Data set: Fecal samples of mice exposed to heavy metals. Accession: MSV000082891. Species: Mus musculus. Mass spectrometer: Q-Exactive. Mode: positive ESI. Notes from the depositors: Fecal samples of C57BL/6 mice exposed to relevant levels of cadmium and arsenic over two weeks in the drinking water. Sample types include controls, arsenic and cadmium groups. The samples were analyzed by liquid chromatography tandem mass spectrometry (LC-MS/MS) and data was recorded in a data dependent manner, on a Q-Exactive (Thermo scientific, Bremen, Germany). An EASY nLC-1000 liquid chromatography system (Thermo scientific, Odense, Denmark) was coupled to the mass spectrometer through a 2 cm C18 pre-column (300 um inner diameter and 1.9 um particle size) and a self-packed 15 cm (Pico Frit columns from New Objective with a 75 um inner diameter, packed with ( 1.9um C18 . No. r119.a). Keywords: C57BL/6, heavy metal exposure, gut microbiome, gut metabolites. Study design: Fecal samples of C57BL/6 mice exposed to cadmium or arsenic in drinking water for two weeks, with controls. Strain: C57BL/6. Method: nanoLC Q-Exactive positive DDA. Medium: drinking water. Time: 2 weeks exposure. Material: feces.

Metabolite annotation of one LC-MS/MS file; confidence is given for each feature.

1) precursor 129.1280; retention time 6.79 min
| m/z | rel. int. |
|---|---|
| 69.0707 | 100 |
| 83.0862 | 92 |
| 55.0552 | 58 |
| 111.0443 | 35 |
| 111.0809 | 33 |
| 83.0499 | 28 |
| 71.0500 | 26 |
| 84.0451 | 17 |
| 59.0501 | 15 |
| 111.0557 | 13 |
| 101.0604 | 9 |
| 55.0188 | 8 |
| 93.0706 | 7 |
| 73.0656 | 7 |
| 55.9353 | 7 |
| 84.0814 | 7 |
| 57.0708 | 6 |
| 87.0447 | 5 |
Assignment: C8H17O+; most likely C8H16O as [M+H]+. No structure assigned. Estimated probability 0.96.
Possible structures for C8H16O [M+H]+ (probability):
- 1-Octen-3-ol, C=CC(O)CCCCC, p=0.11
- 3,4-dimethylhexanal, CCC(C)C(C)CC=O, p=0.03
- none of these, p=0.86

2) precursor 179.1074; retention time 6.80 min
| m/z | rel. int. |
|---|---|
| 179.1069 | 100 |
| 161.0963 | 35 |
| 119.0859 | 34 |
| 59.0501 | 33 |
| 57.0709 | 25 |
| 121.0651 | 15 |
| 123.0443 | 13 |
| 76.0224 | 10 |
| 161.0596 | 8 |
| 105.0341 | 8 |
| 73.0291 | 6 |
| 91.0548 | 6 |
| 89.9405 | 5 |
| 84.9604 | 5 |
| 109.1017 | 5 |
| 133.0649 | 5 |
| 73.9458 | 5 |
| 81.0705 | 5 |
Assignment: Composition C11H15O2+; not identified further. Estimated probability 1.00.

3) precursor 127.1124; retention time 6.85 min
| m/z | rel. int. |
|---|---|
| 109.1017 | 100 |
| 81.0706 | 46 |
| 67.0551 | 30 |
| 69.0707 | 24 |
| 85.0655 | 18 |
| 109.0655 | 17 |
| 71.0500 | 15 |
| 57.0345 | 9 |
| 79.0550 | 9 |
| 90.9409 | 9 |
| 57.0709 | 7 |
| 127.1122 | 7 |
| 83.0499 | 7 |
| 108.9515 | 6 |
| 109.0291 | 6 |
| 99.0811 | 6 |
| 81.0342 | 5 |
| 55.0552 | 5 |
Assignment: Composition C8H15O+; not identified further. Estimated probability 1.00.

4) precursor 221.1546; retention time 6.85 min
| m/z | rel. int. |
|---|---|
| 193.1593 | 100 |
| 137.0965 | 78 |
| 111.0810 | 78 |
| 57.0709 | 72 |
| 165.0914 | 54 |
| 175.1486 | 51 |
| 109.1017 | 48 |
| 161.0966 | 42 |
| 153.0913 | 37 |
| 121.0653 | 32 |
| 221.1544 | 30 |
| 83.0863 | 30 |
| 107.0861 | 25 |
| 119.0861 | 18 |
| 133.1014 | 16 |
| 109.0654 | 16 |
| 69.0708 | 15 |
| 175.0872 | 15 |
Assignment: Precursor ion composition C14H21O2+; no structure assigned.

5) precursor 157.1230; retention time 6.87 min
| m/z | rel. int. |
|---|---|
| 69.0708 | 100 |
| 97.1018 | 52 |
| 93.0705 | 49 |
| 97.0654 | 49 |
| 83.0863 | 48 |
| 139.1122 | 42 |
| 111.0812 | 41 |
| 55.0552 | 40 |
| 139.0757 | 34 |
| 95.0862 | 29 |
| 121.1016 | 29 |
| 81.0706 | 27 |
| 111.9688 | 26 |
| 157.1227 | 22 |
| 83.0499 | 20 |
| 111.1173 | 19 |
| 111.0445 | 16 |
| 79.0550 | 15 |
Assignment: C9H17O2+; most likely C9H16O2 as [M+H]+. No structure assigned. Estimated probability 0.99.

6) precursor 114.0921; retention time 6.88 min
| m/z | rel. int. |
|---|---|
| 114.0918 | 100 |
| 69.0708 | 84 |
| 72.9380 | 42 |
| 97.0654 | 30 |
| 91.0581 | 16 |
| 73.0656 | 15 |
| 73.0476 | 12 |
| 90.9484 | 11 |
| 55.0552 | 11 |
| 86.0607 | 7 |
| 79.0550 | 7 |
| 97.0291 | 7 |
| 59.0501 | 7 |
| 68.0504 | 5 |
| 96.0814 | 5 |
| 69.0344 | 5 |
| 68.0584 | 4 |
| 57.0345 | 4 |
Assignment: Composition C6H12NO+; not identified further. Estimated probability 1.00.

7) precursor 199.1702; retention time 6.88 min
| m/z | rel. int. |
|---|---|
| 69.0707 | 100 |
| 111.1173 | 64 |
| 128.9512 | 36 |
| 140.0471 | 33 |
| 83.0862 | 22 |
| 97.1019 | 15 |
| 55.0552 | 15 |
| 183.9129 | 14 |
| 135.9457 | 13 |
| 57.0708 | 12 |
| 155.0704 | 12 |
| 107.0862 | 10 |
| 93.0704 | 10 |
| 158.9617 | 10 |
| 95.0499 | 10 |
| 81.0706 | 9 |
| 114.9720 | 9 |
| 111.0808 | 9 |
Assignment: Composition C12H23O2+; not identified further. Estimated probability 0.99.

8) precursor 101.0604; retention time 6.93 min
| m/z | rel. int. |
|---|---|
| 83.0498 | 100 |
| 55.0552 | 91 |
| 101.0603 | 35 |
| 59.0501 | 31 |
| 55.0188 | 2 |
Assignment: Composition C5H9O2+; not identified further. Class: Lactones. Possibly formed in the source. Estimated probability 1.00.

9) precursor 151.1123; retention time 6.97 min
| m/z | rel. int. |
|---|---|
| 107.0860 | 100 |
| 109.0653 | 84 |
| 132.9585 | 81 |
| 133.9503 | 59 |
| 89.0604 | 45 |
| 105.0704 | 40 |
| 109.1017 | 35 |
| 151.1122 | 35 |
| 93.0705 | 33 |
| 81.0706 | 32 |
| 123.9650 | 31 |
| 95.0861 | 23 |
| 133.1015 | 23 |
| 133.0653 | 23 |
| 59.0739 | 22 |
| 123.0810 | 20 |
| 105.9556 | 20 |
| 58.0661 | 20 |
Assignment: Composition C10H15O+; not identified further. Estimated probability 0.98.

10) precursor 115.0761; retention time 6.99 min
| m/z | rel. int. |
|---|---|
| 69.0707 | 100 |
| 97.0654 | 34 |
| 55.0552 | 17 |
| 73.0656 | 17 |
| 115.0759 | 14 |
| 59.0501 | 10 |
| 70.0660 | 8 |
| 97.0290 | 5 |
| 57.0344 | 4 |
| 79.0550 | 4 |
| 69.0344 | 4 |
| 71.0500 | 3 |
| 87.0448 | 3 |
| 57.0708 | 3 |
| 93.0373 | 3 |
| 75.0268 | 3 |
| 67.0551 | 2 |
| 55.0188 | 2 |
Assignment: Composition C6H11O2+; not identified further. Class: Lactones. Estimated probability 1.00.

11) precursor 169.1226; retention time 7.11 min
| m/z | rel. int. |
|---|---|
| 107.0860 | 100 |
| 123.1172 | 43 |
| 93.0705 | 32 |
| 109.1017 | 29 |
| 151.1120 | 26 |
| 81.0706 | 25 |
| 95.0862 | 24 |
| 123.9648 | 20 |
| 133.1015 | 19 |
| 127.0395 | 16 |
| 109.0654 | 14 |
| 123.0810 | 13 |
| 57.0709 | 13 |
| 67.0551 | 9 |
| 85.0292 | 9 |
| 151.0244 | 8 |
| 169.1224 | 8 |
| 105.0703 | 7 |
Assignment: C10H17O2+; most likely C10H16O2 as [M+H]+. No structure assigned. Estimated probability 0.98.

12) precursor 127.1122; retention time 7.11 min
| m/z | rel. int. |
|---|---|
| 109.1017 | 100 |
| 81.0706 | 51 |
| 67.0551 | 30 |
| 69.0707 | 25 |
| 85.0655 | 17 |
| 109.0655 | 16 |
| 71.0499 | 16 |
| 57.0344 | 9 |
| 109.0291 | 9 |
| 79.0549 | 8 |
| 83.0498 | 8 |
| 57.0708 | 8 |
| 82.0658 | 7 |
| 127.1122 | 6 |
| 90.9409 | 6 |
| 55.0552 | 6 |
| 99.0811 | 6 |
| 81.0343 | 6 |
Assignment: Composition C8H15O+; not identified further. Estimated probability 1.00.

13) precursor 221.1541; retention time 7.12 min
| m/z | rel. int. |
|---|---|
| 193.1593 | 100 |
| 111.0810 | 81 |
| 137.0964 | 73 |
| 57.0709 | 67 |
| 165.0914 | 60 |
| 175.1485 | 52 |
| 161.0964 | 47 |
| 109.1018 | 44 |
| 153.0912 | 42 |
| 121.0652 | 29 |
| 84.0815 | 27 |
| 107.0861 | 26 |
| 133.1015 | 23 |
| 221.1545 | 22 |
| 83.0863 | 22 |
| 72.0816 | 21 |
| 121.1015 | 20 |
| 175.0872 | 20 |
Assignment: Level 4: C14H21O2+.

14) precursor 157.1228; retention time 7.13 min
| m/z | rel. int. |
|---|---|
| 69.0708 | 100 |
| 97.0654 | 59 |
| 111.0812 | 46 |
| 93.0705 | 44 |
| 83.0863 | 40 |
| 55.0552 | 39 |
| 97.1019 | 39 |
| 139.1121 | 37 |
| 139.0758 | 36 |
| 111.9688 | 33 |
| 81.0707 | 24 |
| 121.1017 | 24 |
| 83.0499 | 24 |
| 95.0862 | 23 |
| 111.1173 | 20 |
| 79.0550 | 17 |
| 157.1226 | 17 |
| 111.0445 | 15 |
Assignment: C9H17O2+; most likely C9H16O2 as [M+H]+. No structure assigned. Estimated probability 0.99.

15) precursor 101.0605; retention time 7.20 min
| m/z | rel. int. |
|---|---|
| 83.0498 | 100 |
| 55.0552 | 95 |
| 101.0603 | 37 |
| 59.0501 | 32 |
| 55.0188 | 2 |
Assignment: C5H9O2+; most likely C5H8O2 as [M+H]+. No structure assigned. Class: Lactones. Estimated probability 0.96.
Possible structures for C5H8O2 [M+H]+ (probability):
- 5-valerolactone, O=C1CCCCO1, p=0.48
- pent-2-enoic acid, CCC=CC(=O)O, p=0.09
- 4-ethyloxetan-2-one, CCC1CC(=O)O1, p=0.05
- none of these, p=0.38

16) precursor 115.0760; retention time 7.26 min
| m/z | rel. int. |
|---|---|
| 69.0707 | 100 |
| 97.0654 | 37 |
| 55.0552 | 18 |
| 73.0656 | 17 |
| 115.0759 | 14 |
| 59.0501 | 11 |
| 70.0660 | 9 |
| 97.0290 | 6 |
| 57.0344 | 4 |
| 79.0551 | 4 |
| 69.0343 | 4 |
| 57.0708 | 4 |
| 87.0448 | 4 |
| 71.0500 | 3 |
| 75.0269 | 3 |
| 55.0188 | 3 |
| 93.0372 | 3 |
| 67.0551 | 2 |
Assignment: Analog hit: Mevalolactone | CC1(O)CCOC(=O)C1 | [M+H]+ | delta -15.9949 | -O. Ion C6H11O2+, neutral C6H10O2. Likely change: one oxygen fewer (a deoxy form). Treat the relationship as a lead only.

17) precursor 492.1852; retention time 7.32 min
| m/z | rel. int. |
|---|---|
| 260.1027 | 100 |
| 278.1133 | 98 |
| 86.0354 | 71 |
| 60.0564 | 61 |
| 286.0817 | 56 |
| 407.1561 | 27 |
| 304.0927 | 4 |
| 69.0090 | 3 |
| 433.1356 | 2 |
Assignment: Not annotated.

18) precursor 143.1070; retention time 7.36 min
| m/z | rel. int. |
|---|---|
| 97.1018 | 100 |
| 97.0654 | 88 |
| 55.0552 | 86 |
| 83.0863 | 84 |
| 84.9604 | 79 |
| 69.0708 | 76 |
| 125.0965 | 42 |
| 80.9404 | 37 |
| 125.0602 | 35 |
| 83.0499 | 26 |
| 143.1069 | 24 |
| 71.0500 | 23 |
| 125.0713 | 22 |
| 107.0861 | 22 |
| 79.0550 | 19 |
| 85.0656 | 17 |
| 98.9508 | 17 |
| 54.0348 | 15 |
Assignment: C8H15O2+; most likely C8H14O2 as [M+H]+. No structure assigned. Estimated probability 0.83.

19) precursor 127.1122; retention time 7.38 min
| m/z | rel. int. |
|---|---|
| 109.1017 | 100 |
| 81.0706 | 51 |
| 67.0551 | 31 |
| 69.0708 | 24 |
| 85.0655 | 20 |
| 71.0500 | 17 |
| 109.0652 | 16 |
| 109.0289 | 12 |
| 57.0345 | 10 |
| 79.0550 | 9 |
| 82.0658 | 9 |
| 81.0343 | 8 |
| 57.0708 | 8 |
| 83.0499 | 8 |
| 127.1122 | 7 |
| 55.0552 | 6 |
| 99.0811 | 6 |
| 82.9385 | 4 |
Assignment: Composition C8H15O+; not identified further. Estimated probability 1.00.

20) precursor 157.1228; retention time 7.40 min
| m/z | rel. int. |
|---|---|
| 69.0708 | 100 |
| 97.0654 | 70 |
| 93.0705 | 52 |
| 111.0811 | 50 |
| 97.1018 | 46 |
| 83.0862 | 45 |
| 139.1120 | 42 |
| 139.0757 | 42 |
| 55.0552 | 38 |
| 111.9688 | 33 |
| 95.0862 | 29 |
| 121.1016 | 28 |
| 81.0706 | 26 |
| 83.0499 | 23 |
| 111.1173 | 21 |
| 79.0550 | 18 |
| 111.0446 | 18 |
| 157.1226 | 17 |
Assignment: C9H17O2+; most likely C9H16O2 as [M+H]+. No structure assigned. Estimated probability 0.99.

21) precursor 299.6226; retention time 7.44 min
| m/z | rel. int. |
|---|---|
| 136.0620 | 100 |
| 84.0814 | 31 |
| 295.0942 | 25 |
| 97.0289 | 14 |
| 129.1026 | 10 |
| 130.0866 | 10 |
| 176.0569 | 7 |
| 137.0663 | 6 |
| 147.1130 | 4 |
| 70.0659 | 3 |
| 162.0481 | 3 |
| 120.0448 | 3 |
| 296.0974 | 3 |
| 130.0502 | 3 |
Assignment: Not annotated.

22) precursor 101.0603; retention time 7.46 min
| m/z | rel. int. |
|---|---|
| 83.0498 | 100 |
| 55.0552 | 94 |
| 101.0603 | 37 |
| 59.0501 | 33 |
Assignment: Composition C5H9O2+; not identified further. Class: Lactones. Estimated probability 1.00.

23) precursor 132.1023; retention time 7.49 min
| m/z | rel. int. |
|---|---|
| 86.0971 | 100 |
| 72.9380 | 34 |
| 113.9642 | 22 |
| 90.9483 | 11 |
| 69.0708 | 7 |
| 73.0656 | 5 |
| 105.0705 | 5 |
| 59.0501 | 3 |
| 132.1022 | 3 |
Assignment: C6H14NO2+; most likely C6H13NO2 as [M+H]+. No structure assigned. Class: Carboxylic acids and derivatives. Estimated probability 0.99.
Possible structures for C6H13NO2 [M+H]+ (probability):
- Leucine, CC(C)CC(N)C(=O)O, p=0.25
- Isoleucine, CCC(C)C(N)C(=O)O, p=0.11
- Norleucine, CCCCC(N)C(=O)O, p=0.03
- none of these, p=0.61

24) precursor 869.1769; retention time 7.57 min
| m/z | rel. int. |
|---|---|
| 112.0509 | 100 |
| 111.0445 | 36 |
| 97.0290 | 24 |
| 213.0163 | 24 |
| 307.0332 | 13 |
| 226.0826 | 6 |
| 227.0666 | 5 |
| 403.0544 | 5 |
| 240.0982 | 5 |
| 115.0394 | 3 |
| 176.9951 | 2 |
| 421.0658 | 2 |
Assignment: Unknown.

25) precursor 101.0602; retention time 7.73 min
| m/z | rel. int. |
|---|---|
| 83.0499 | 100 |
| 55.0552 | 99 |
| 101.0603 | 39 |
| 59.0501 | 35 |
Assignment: Composition C5H9O2+; not identified further. Class: Lactones. Estimated probability 1.00.

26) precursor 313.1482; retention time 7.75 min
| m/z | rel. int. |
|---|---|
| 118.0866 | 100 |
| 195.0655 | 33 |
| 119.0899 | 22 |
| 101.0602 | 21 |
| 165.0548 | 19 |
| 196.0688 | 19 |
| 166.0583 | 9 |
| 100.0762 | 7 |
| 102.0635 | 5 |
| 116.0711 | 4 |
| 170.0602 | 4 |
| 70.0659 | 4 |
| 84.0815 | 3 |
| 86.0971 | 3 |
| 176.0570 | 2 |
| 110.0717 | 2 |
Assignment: Unknown.

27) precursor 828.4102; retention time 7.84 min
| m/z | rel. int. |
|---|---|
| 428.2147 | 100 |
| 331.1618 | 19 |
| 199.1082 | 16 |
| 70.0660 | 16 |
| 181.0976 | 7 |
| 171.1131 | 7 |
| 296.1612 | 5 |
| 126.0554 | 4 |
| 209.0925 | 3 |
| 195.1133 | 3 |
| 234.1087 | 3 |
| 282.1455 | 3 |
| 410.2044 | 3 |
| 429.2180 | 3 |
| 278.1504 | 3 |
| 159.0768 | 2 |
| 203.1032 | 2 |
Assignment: Unknown.

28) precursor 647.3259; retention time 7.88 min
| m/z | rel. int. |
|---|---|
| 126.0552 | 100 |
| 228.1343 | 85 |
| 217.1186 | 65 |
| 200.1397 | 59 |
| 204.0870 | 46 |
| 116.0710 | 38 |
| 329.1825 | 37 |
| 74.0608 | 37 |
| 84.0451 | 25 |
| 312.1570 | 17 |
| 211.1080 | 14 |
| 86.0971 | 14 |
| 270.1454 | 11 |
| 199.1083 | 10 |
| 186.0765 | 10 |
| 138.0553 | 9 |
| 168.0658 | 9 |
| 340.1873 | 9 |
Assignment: Composition C27H47N6O12+; not identified further. Class: Carboxylic acids and derivatives. Estimated probability 1.00.

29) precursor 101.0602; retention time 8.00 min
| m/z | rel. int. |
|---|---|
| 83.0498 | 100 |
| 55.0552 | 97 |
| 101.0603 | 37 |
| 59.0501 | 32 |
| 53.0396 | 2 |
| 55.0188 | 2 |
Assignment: Composition C5H9O2+; not identified further. Class: Lactones. Possibly formed in the source. Estimated probability 1.00.
